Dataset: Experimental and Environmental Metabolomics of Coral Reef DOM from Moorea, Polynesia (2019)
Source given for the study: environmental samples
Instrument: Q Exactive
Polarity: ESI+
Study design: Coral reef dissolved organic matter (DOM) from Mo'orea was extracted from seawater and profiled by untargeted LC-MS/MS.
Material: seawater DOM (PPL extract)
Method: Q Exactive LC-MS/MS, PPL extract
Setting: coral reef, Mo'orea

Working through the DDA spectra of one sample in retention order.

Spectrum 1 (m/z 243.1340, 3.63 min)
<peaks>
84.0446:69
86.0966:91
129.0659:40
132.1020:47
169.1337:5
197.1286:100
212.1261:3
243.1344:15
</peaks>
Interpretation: C11H19N2O4+; most likely C11H18N2O4 as [M+H]+. No structure assigned. Confidence 0.84.
Peaks: 84.0446: C4H6NO+ | 86.0966: C5H12N+ | 129.0659: C5H9N2O2+ | 132.1020: C6H14NO2+ | 169.1337: C9H17N2O+ | 197.1286: C10H17N2O2+ | 243.1344: C11H19N2O4+ precursor
Chance of each structure for C11H18N2O4 [M+H]+: 3-(5-butan-2-yl-3,6-dioxopiperazin-2-yl)propanoic acid, CCC(C)C1NC(=O)C(CCC(=O)O)NC1=O: 7% | PyroglutamylIsoleucine, CCC(C)C(NC(=O)C1CCC(=O)N1)C(=O)O: 6% | Pyroglutamylleucine, CC(C)CC(NC(=O)C1CCC(=O)N1)C(=O)O: 5% | not listed: 82%

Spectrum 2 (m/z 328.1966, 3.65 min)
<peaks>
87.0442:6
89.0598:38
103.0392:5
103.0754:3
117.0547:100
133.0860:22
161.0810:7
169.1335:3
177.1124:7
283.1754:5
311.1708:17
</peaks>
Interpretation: C13H30NO8+; most likely C13H26O8 as [M+NH4]+. No structure assigned. Confidence 1.00.
Peaks: 87.0442: C4H7O2+ | 89.0598: C4H9O2+ | 103.0392: C4H7O3+ | 117.0547: C5H9O3+ | 133.0860: C6H13O3+ | 161.0810: C7H13O4+ | 177.1124: C8H17O4+ | 283.1754: C12H27O7+ | 311.1708: C13H27O8+
Chance of each structure for C13H26O8 [M+NH4]+: O=COCCOCCOCCOCCOCCOCCO: 45% | COC(=O)COCCOCCOCCOCCOCCO: 11% | not listed: 44%

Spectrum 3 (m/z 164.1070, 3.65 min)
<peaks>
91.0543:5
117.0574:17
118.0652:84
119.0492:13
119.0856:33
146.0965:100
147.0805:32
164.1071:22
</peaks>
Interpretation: C10H14NO+; most likely C10H13NO as [M+H]+. No structure assigned. Confidence 0.98.
Peaks: 91.0543: C7H7+ | 117.0574: C8H7N+• | 118.0652: C8H8N+ | 119.0492: C8H7O+ | 119.0856: C9H11+ | 146.0965: C10H12N+ | 147.0805: C10H11O+ | 164.1071: C10H14NO+ precursor
Chance of each structure for C10H13NO [M+H]+: 2-amino-1-(4-ethylphenyl)ethanone, CCc1ccc(C(=O)CN)cc1: 6% | 4-Methylcathinone, Cc1ccc(C(=O)C(C)N)cc1: 4% | 2-amino-1-phenylbutan-1-one, CCC(N)C(=O)c1ccccc1: 3% | not listed: 87%

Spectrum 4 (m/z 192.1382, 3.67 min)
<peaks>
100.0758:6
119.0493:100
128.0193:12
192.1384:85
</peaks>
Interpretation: Ion formula C12H18NO+; adduct and structure open. Class: Benzene and substituted derivatives. Confidence 1.00.
Peaks: 100.0758: C5H10NO+ | 119.0493: C8H7O+ | 192.1384: C12H18NO+ precursor

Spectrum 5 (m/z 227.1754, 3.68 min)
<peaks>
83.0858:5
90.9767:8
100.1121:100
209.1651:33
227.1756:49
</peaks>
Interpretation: Ion formula C12H23N2O2+; adduct and structure open. Confidence 1.00.
Peaks: 83.0858: C6H11+ | 100.1121: C6H14N+ | 209.1651: C12H21N2O+ | 227.1756: C12H23N2O2+ precursor
